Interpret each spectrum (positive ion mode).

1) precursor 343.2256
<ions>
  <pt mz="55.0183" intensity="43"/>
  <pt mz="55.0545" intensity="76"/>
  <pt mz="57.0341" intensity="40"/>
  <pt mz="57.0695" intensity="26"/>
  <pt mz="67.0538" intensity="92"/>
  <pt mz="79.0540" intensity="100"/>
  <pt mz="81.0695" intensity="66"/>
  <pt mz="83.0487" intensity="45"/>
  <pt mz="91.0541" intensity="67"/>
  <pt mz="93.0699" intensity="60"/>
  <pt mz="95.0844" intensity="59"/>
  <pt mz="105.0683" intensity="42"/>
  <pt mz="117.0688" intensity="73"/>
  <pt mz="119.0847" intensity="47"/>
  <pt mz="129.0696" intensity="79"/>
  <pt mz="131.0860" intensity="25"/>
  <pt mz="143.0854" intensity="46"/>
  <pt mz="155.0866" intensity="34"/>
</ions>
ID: Tentative composition C22H31O3+. Retention time: 5.0 min.
Peak assignments: 143.0854 C11H11+ | 131.0860 C10H11+ | 129.0696 C10H9+ | 119.0847 C9H11+ | 117.0688 C9H9+ | 93.0699 C7H9+ | 91.0541 C7H7+ | 83.0487 C5H7O+ | 81.0695 C6H9+ | 79.0540 C6H7+ | 67.0538 C5H7+ | 57.0695 C4H9+ | 57.0341 C3H5O+ | 55.0545 C4H7+ | 55.0183 C3H3O+

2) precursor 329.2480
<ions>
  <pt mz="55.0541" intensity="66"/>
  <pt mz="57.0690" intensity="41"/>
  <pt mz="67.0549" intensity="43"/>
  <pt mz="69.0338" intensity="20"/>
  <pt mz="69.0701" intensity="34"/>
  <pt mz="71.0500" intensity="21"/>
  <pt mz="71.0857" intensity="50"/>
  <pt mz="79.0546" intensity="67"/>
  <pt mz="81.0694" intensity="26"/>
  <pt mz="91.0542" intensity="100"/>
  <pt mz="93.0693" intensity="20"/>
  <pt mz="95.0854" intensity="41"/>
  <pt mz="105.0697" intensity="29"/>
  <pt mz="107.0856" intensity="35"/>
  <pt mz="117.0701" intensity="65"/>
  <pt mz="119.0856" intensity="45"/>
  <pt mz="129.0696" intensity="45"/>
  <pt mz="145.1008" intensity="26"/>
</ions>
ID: The ion is C22H33O2+. Retention time: 5.0 min.
Peak assignments: 145.1008 C11H13+ | 129.0696 C10H9+ | 119.0856 C9H11+ | 117.0701 C9H9+ | 107.0856 C8H11+ | 105.0697 C8H9+ | 95.0854 C7H11+ | 93.0693 C7H9+ | 91.0542 C7H7+ | 81.0694 C6H9+ | 79.0546 C6H7+ | 71.0857 C5H11+ | 71.0500 C4H7O+ | 69.0701 C5H9+ | 69.0338 C4H5O+ | 67.0549 C5H7+ | 57.0690 C4H9+ | 55.0541 C4H7+

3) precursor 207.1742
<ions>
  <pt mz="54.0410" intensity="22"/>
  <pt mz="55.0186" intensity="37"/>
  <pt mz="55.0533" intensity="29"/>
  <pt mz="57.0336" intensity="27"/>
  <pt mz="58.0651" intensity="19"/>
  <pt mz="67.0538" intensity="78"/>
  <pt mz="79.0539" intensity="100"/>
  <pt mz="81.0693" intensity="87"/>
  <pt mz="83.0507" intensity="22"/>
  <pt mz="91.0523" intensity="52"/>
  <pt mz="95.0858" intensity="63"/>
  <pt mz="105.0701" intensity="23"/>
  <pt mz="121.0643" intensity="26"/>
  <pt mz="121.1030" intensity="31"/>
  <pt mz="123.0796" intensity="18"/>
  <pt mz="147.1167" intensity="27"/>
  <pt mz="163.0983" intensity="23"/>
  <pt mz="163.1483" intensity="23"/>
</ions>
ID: The ion is C14H23O+. Retention time: 5.0 min.
Peak assignments: 163.1483 C12H19+ (loss of C2H4O) | 147.1167 C11H15+ (loss of C3H8O) | 123.0796 C8H11O+ (loss of C6H12) | 121.0643 C8H9O+ (loss of C6H14) | 105.0701 C8H9+ | 95.0858 C7H11+ | 81.0693 C6H9+ | 79.0539 C6H7+ | 67.0538 C5H7+ | 57.0336 C3H5O+ | 55.0533 C4H7+ | 55.0186 C3H3O+

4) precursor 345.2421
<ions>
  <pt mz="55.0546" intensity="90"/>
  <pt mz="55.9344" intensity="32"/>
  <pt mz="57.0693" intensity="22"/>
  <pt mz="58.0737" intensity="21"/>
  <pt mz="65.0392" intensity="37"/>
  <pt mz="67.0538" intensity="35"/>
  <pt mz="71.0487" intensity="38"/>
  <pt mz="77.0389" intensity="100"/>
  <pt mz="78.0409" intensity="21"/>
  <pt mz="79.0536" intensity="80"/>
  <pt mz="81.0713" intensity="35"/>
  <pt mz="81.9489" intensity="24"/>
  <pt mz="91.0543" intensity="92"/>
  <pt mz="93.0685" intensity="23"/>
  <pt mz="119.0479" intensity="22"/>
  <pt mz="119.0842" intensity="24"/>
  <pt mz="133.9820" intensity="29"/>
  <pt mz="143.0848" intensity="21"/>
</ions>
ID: The ion is C22H33O3+. Retention time: 5.1 min.
Peak assignments: 143.0848 C11H11+ | 91.0543 C7H7+ | 79.0536 C6H7+ | 77.0389 C6H5+ | 71.0487 C4H7O+ | 67.0538 C5H7+ | 65.0392 C5H5+ | 57.0693 C4H9+ | 55.0546 C4H7+

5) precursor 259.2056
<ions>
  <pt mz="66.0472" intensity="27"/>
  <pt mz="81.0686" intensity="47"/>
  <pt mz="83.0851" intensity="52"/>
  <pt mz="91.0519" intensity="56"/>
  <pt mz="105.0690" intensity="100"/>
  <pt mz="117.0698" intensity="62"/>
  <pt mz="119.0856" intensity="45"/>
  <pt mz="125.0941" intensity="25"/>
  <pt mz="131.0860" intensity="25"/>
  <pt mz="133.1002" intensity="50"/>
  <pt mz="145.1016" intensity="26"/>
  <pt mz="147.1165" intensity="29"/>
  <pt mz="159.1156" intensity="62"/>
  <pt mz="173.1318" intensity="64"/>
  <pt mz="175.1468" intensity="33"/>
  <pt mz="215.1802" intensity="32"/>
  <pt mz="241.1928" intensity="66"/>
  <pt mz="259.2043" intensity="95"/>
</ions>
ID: The ion is C18H27O+. Retention time: 5.1 min.
Peak assignments: 259.2043 precursor | 215.1802 C16H23+ (loss of C2H4O) | 173.1318 C13H17+ (loss of C5H10O) | 147.1165 C11H15+ | 145.1016 C11H13+ | 133.1002 C10H13+ | 131.0860 C10H11+ | 119.0856 C9H11+ | 117.0698 C9H9+ | 105.0690 C8H9+ | 83.0851 C6H11+

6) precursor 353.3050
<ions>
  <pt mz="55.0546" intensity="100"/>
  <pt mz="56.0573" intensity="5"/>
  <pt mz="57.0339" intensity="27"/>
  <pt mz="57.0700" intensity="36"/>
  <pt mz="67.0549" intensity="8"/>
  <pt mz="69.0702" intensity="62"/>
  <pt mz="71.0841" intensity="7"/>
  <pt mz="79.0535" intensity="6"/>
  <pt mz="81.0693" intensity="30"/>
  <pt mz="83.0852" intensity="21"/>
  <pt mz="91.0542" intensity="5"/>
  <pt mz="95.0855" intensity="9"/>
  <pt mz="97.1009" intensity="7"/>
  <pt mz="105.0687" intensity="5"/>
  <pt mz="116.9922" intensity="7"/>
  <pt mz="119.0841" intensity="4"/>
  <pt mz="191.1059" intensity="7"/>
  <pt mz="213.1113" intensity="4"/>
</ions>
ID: Tentative composition C22H41O3+. Retention time: 5.1 min.
Peak assignments: 97.1009 C7H13+ | 95.0855 C7H11+ | 91.0542 C7H7+ | 83.0852 C6H11+ | 81.0693 C6H9+ | 79.0535 C6H7+ | 69.0702 C5H9+ | 67.0549 C5H7+ | 57.0700 C4H9+ | 57.0339 C3H5O+ | 55.0546 C4H7+

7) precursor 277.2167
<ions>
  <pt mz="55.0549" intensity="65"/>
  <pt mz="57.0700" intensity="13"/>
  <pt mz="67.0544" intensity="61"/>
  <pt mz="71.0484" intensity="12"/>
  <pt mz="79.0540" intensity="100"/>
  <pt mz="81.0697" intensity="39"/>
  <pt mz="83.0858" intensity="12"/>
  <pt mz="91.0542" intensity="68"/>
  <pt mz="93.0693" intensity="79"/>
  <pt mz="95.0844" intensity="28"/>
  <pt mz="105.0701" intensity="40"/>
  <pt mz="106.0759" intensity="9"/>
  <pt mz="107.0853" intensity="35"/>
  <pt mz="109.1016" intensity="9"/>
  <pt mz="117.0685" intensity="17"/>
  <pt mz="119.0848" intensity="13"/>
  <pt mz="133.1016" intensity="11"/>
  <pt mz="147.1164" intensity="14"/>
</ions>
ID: The ion is C18H29O2+. Retention time: 5.2 min.
Peak assignments: 147.1164 C11H15+ | 133.1016 C10H13+ | 119.0848 C9H11+ | 109.1016 C8H13+ | 107.0853 C8H11+ | 105.0701 C8H9+ | 93.0693 C7H9+ | 91.0542 C7H7+ | 83.0858 C6H11+ | 81.0697 C6H9+ | 79.0540 C6H7+ | 71.0484 C4H7O+ | 67.0544 C5H7+ | 57.0700 C4H9+ | 55.0549 C4H7+

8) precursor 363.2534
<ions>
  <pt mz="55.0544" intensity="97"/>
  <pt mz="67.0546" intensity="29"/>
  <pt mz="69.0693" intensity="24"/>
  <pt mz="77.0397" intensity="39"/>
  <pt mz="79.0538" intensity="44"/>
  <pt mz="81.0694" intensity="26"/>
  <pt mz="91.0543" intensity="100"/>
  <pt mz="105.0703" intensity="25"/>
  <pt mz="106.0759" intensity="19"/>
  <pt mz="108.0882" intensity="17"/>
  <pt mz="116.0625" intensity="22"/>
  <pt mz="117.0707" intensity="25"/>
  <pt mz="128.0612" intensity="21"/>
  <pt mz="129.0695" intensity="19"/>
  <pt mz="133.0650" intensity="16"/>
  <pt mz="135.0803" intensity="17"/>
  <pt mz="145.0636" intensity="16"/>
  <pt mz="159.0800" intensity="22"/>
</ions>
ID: Likely formula C22H34O4 ([M+H]+, ion C22H35O4+). Retention time: 5.2 min.
Peak assignments: 159.0800 C11H11O+ | 135.0803 C9H11O+ | 133.0650 C9H9O+ | 129.0695 C10H9+ | 128.0612 C10H8+• | 117.0707 C9H9+ | 116.0625 C9H8+• | 105.0703 C8H9+ | 91.0543 C7H7+ | 81.0694 C6H9+ | 79.0538 C6H7+ | 69.0693 C5H9+ | 67.0546 C5H7+ | 55.0544 C4H7+

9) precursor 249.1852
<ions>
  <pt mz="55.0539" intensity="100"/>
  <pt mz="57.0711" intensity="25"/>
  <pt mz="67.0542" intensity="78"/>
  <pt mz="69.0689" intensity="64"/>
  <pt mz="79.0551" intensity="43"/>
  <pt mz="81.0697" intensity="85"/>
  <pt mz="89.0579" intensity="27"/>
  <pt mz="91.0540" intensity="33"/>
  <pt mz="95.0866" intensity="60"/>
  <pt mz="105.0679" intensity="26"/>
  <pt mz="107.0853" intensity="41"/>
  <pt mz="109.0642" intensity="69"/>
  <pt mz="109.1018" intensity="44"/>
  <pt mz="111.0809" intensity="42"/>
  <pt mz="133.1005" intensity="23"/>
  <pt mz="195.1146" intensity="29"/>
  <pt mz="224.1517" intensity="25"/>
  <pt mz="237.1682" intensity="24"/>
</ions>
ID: The ion is C16H25O2+. Retention time: 5.3 min.
Peak assignments: 133.1005 C10H13+ | 111.0809 C7H11O+ | 109.1018 C8H13+ | 109.0642 C7H9O+ | 107.0853 C8H11+ | 91.0540 C7H7+ | 81.0697 C6H9+ | 79.0551 C6H7+ | 69.0689 C5H9+ | 67.0542 C5H7+ | 55.0539 C4H7+

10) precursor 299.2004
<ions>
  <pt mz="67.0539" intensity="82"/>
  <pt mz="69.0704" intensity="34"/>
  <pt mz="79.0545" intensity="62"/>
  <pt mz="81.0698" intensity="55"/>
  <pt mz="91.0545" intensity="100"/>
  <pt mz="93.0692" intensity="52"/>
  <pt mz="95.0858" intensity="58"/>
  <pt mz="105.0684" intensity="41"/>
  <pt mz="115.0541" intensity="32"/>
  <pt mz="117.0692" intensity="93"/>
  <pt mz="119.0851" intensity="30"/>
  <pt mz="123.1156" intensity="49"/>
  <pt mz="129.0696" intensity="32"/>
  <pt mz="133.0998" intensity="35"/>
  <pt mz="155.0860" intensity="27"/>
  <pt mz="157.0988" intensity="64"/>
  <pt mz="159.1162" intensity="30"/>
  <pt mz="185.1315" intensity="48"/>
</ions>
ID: The ion is C20H27O2+. Retention time: 5.4 min.
Peak assignments: 185.1315 C14H17+ | 159.1162 C12H15+ | 155.0860 C12H11+ | 129.0696 C10H9+ | 119.0851 C9H11+ | 117.0692 C9H9+ | 115.0541 C9H7+ | 95.0858 C7H11+ | 93.0692 C7H9+ | 91.0545 C7H7+ | 81.0698 C6H9+ | 79.0545 C6H7+ | 69.0704 C5H9+ | 67.0539 C5H7+

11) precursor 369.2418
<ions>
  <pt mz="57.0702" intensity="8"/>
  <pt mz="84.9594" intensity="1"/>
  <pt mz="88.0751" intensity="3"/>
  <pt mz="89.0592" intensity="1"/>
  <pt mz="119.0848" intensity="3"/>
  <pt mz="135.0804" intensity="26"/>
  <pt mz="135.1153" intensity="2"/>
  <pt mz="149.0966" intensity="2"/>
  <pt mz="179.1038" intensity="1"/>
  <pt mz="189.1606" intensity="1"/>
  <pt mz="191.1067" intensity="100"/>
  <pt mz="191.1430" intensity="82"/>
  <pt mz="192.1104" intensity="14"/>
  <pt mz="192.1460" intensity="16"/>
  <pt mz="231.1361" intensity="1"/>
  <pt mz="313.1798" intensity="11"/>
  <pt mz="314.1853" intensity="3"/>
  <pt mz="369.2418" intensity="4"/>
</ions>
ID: Likely formula C24H32O3 ([M+H]+, ion C24H33O3+). Retention time: 5.5 min.
Peak assignments: 369.2418 precursor | 313.1798 C20H25O3+ (loss of C4H8) | 191.1430 C13H19O+ | 191.1067 C12H15O2+ | 135.0804 C9H11O+ | 57.0702 C4H9+

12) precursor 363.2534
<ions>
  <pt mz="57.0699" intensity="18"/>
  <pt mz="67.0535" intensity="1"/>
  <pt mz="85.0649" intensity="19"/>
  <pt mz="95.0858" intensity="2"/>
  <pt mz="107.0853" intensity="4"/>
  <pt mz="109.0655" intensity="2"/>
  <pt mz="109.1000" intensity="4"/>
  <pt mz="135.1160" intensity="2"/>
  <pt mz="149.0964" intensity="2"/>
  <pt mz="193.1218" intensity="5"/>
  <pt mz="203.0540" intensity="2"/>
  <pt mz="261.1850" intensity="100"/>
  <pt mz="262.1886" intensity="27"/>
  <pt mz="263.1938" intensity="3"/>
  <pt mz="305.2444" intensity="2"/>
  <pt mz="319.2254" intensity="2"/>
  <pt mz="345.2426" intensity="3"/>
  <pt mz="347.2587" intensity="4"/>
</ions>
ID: The ion is C22H35O4+. Retention time: 5.6 min.
Peak assignments: 261.1850 C17H25O2+ | 193.1218 C12H17O2+ | 85.0649 C5H9O+ | 57.0699 C4H9+

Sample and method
Organism: Tunicata
Instrument: 6545 Q-TOF LC/MS
Preparation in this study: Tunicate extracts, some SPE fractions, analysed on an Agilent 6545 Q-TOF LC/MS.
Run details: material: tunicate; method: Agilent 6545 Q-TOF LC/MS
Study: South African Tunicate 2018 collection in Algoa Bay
